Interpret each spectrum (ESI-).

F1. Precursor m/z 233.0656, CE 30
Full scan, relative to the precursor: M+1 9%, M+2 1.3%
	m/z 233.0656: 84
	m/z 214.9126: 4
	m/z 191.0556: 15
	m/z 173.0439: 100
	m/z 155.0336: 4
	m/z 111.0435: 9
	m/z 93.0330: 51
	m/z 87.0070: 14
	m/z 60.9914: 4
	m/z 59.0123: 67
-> Composition C9H13O7-; not identified further. Class: Organooxygen compounds. Estimated probability 1.00. Retention 7.5 min.
Peaks: 233.0656 C9H13O7- (precursor); 191.0556 C7H11O6- (loss of C2H2O); 173.0439 C7H9O5- (loss of C2H4O2); 155.0336 C7H7O4- (loss of C2H6O3); 111.0435 C6H7O2-; 93.0330 C6H5O-; 87.0070 C3H3O3-; 59.0123 C2H3O2-

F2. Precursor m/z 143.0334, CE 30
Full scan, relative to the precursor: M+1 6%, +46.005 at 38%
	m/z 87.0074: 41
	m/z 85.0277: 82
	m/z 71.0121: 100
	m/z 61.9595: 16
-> Composition C6H7O4-; not identified further. Estimated probability 1.00. Retention 7.6 min.
Peaks: 87.0074 C3H3O3- (loss of C3H4O); 85.0277 C4H5O2- (loss of C2H2O2); 71.0121 C3H3O2- (loss of C3H4O2)

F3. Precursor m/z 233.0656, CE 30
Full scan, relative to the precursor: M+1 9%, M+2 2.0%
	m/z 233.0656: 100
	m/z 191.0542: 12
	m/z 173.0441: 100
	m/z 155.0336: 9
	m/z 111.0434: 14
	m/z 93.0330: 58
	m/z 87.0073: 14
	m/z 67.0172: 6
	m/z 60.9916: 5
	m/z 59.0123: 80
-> Composition C9H13O7-; not identified further. Class: Organooxygen compounds. Estimated probability 1.00. Retention 7.6 min.
Peaks: 233.0656 C9H13O7- (precursor); 191.0542 C7H11O6- (loss of C2H2O); 173.0441 C7H9O5- (loss of C2H4O2); 155.0336 C7H7O4- (loss of C2H6O3); 111.0434 C6H7O2-; 93.0330 C6H5O-; 87.0073 C3H3O3-; 67.0172 C4H3O-; 60.9916 CHO3-; 59.0123 C2H3O2-

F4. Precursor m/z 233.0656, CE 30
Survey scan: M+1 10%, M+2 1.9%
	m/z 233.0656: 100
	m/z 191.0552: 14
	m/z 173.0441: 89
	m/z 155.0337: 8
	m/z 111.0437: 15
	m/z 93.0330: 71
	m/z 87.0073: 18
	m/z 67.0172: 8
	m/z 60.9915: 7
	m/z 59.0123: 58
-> Composition C9H13O7-; not identified further. Class: Organooxygen compounds. Estimated probability 1.00. Retention 7.7 min.
Peaks: 233.0656 C9H13O7- (precursor); 191.0552 C7H11O6- (loss of C2H2O); 173.0441 C7H9O5- (loss of C2H4O2); 155.0337 C7H7O4- (loss of C2H6O3); 111.0437 C6H7O2-; 93.0330 C6H5O-; 87.0073 C3H3O3-; 67.0172 C4H3O-; 60.9915 CHO3-; 59.0123 C2H3O2-

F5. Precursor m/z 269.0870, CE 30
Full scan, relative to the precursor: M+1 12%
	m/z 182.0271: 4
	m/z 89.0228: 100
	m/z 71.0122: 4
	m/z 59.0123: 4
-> Composition C9H17O9-; not identified further. Estimated probability 0.99. Retention 7.6 min.
Peaks: 89.0228 C3H5O3-; 71.0122 C3H3O2-; 59.0123 C2H3O2-

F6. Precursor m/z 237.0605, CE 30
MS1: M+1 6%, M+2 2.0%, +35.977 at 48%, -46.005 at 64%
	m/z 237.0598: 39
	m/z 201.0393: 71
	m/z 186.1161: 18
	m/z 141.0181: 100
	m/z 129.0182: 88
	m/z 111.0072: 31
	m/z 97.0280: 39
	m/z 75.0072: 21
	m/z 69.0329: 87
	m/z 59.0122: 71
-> Composition C8H13O8-; not identified further. Estimated probability 1.00. Retention 7.5 min.
Peaks: 237.0598 C8H13O8- (precursor); 201.0393 C8H9O6- (loss of 2 H2O); 141.0181 C6H5O4- (loss of C2H8O4); 129.0182 C5H5O4-; 111.0072 C5H3O3-; 97.0280 C5H5O2-; 75.0072 C2H3O3-; 69.0329 C4H5O-; 59.0122 C2H3O2-

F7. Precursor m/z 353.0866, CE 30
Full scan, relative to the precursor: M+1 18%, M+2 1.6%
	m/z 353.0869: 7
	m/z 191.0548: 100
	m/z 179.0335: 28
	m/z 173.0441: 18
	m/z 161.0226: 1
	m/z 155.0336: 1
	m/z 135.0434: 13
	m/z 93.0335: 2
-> [M-H]-, C16H18O9, O=C(C=Cc1ccc(O)c(O)c1)OC1CC(O)(C(=O)O)CC(O)C1O, Chlorogenic Acid [level 2] Could also be Cryptochlorogenic acid (O=C(C=Cc1ccc(O)c(O)c1)OC1C(O)CC(O)(C(=O)O)CC1O). Belongs to Organic oxygen compounds / Organooxygen compounds. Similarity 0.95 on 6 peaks. Retention 7.5 min.
Peaks: 353.0869 C16H17O9- (precursor); 191.0548 C7H11O6-; 179.0335 C9H7O4-; 173.0441 C7H9O5-; 161.0226 C9H5O3-; 155.0336 C7H7O4-; 135.0434 C8H7O2-

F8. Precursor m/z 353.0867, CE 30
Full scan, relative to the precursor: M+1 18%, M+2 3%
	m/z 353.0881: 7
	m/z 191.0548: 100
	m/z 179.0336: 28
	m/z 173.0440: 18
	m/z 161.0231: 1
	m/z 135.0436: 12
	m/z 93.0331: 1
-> [M-H]-, C16H18O9, O=C(C=Cc1ccc(O)c(O)c1)OC1CC(O)(C(=O)O)CC(O)C1O, Chlorogenic Acid [level 2] No standard was run, so an isomer is possible. (Organooxygen compounds). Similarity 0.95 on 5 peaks. Retention 7.6 min.
Peaks: 353.0881 C16H17O9- (precursor); 191.0548 C7H11O6- quinate; 179.0336 C9H7O4- caffeate; 173.0440 C7H9O5- (*C1CC(O)(C(=O)O)CC(O)C1O); 161.0231 C9H5O3- (*C(=O)C=Cc1ccc(O)c(O)c1); 135.0436 C8H7O2- (*C=Cc1ccc(O)c(O)c1)

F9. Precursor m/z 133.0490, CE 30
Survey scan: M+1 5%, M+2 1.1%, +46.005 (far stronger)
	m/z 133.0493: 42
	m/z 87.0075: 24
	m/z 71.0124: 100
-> Composition C5H9O4-; not identified further. Estimated probability 0.99. Retention 7.7 min.
Peaks: 133.0493 C5H9O4- (precursor); 87.0075 C3H3O3- (loss of C2H6O); 71.0124 C3H3O2- (loss of C2H6O2)

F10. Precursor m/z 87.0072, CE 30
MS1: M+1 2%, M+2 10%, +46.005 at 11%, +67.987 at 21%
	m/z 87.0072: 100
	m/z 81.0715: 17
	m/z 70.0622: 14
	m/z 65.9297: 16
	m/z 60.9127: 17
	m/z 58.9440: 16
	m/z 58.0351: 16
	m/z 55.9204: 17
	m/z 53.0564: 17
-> Not annotated. Retention 7.6 min.

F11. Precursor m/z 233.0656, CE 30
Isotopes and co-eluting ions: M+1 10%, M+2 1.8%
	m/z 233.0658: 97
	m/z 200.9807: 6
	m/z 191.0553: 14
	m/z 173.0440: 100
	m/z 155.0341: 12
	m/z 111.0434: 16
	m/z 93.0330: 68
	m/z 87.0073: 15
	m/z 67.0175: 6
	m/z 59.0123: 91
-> Composition C9H13O7-; not identified further. Class: Organooxygen compounds. Estimated probability 1.00. Retention 7.6 min.
Peaks: 233.0658 C9H13O7- (precursor); 191.0553 C7H11O6- (loss of C2H2O); 173.0440 C7H9O5- (loss of C2H4O2); 155.0341 C7H7O4- (loss of C2H6O3); 111.0434 C6H7O2-; 93.0330 C6H5O-; 87.0073 C3H3O3-; 67.0175 C4H3O-; 59.0123 C2H3O2-

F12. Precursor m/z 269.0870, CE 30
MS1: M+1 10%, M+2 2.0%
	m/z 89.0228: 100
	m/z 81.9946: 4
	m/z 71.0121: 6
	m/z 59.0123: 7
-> Composition C9H17O9-; not identified further. Estimated probability 0.99. Retention 7.6 min.
Peaks: 89.0228 C3H5O3-; 71.0121 C3H3O2-; 59.0123 C2H3O2-

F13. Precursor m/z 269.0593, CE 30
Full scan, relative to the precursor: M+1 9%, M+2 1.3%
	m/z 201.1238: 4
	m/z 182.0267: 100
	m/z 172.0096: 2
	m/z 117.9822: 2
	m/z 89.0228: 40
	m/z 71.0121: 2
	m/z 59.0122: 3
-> C11H13N2O4S-; most likely C11H14N2O4S as [M-H]-. No structure assigned. Class: Carboxylic acids and derivatives. Estimated probability 0.82. Retention 7.7 min.
Candidates for C11H14N2O4S [M-H]-, with the chance of each: 3-(Cystein-S-yl)paracetamol, CC(=O)Nc1ccc(O)c(SCC(N)C(=O)O)c1, p=0.48; Cc1ncc(CO)c(C2NC(C(=O)O)CS2)c1O, p=0.04; something else, p=0.48
Peaks: 182.0267 C8H8NO2S- (loss of C3H5NO2); 89.0228 C3H5O3-

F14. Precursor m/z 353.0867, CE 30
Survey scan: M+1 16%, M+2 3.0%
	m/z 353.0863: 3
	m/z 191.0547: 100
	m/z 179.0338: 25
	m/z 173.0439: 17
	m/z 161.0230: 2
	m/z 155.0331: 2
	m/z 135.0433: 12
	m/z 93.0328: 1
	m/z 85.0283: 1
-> [M-H]-, C16H18O9, O=C(C=Cc1ccc(O)c(O)c1)OC1CC(O)(C(=O)O)CC(O)C1O, Chlorogenic Acid [level 2]. (Organic oxygen compounds / Organooxygen compounds). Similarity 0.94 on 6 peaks. Retention 7.5 min.
Peaks: 353.0863 C16H17O9- (precursor); 191.0547 C7H11O6- quinate; 179.0338 C9H7O4- caffeate; 173.0439 C7H9O5- (*C1CC(O)(C(=O)O)CC(O)C1O); 161.0230 C9H5O3- (*C(=O)C=Cc1ccc(O)c(O)c1); 155.0331 C7H7O4-; 135.0433 C8H7O2- (*C=Cc1ccc(O)c(O)c1)

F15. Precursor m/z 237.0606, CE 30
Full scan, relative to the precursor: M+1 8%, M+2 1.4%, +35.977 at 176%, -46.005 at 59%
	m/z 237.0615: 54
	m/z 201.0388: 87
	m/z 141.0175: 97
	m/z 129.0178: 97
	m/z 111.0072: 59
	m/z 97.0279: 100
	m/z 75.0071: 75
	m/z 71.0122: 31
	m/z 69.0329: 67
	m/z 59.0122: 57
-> Composition C8H13O8-; not identified further. Estimated probability 1.00. Retention 7.5 min.
Peaks: 237.0615 C8H13O8- (precursor); 201.0388 C8H9O6- (loss of 2 H2O); 141.0175 C6H5O4- (loss of C2H8O4); 129.0178 C5H5O4-; 111.0072 C5H3O3-; 97.0279 C5H5O2-; 75.0071 C2H3O3-; 71.0122 C3H3O2-; 69.0329 C4H5O-; 59.0122 C2H3O2-

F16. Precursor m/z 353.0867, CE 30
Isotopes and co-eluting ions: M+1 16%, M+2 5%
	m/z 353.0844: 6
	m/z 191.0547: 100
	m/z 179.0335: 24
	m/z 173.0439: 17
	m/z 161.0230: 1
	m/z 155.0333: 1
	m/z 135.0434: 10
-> Level 2: Chlorogenic Acid | C16H18O9 | [M-H]- | O=C(C=Cc1ccc(O)c(O)c1)OC1CC(O)(C(=O)O)CC(O)C1O. Class: Organic oxygen compounds / Organooxygen compounds. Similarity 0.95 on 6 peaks. Retention 7.7 min.
Peaks: 353.0844 C16H17O9- (precursor); 191.0547 C7H11O6- quinate; 179.0335 C9H7O4- caffeate; 173.0439 C7H9O5- (*C1CC(O)(C(=O)O)CC(O)C1O); 161.0230 C9H5O3- (*C(=O)C=Cc1ccc(O)c(O)c1); 155.0333 C7H7O4-; 135.0434 C8H7O2- (*C=Cc1ccc(O)c(O)c1)

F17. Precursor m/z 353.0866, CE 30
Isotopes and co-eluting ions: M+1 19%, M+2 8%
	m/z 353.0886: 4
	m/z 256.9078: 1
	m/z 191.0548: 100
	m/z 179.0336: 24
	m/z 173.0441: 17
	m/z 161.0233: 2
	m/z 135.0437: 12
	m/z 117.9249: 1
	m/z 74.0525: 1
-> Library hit: Chlorogenic Acid; C16H18O9; [M-H]-; O=C(C=Cc1ccc(O)c(O)c1)OC1CC(O)(C(=O)O)CC(O)C1O. (Organic oxygen compounds / Organooxygen compounds). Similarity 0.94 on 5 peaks. Retention 7.8 min.
Peaks: 191.0548 C7H11O6- quinate; 179.0336 C9H7O4- caffeate; 173.0441 C7H9O5- (*C1CC(O)(C(=O)O)CC(O)C1O); 161.0233 C9H5O3- (*C(=O)C=Cc1ccc(O)c(O)c1); 135.0437 C8H7O2- (*C=Cc1ccc(O)c(O)c1)

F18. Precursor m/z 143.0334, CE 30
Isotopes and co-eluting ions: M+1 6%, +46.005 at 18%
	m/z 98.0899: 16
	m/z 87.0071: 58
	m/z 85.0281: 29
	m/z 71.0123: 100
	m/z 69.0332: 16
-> Composition C6H7O4-; not identified further. Estimated probability 1.00. Retention 7.7 min.
Peaks: 87.0071 C3H3O3- (loss of C3H4O); 85.0281 C4H5O2- (loss of C2H2O2); 71.0123 C3H3O2- (loss of C3H4O2); 69.0332 C4H5O- (loss of C2H2O3)

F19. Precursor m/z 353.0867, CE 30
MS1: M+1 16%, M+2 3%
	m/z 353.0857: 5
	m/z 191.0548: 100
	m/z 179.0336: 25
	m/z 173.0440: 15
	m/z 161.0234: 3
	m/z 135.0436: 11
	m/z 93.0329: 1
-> Neutral formula C16H18O9 ([M-H]-); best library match Chlorogenic Acid, SMILES O=C(C=Cc1ccc(O)c(O)c1)OC1CC(O)(C(=O)O)CC(O)C1O. Compound class: Organic oxygen compounds / Organooxygen compounds. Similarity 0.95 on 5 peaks. Retention 7.6 min.
Peaks: 353.0857 C16H17O9- (precursor); 191.0548 C7H11O6- quinate; 179.0336 C9H7O4- caffeate; 173.0440 C7H9O5- (*C1CC(O)(C(=O)O)CC(O)C1O); 161.0234 C9H5O3- (*C(=O)C=Cc1ccc(O)c(O)c1); 135.0436 C8H7O2- (*C=Cc1ccc(O)c(O)c1)

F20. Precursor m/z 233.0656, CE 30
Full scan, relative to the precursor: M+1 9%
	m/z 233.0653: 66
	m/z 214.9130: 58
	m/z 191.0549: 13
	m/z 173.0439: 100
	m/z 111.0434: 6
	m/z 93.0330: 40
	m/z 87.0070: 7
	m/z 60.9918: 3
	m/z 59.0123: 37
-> Composition C9H13O7-; not identified further. Class: Organooxygen compounds. Estimated probability 1.00. Retention 7.5 min.
Peaks: 233.0653 C9H13O7- (precursor); 191.0549 C7H11O6- (loss of C2H2O); 173.0439 C7H9O5- (loss of C2H4O2); 111.0434 C6H7O2-; 93.0330 C6H5O-; 87.0070 C3H3O3-; 59.0123 C2H3O2-

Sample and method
Species: Homo sapiens
MS platform: Thermo Q Exactive Plus Orbitrap
This injection: time: time point 8; method: HILIC, negative mode; material: jejunum lumen supernatant; factor: Time point 8
Title: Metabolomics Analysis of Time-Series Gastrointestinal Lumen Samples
